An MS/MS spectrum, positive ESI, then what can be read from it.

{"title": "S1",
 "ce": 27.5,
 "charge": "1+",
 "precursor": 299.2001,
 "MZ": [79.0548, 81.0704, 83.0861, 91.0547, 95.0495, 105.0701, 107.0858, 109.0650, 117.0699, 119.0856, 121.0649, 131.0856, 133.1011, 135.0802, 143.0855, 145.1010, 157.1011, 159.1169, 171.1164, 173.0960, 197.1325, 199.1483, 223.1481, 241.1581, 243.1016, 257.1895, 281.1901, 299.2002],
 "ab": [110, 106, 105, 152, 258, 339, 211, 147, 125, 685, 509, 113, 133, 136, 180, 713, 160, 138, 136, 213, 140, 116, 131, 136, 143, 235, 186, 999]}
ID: Composition C20H27O2+; not identified further. Estimated probability 1.00.
Possible structures for C20H28O3 [M+H-H2O]+ (probability): Cafestol, CC12CCc3occc3C1CCC13CC(CCC12)C(O)(CO)C3 (0.17); other (0.83)
Annotated peaks: 79.0548 C6H7+; 81.0704 C6H9+; 83.0861 C6H11+; 91.0547 C7H7+; 95.0495 C6H7O+; 105.0701 C8H9+; 107.0858 C8H11+; 109.0650 C7H9O+; 117.0699 C9H9+; 119.0856 C9H11+; 121.0649 C8H9O+; 131.0856 C10H11+; 133.1011 C10H13+; 135.0802 C9H11O+; 143.0855 C11H11+; 145.1010 C11H13+; 157.1011 C12H13+; 159.1169 C12H15+; 171.1164 C13H15+; 173.0960 C12H13O+; 197.1325 C15H17+; 199.1483 C15H19+; 223.1481 C17H19+ (C3H8O2 lost); 241.1581 C17H21O+ (C3H6O lost); 257.1895 C18H25O+ (C2H2O lost); 281.1901 C20H25O+ (H2O lost); 299.2002 precursor
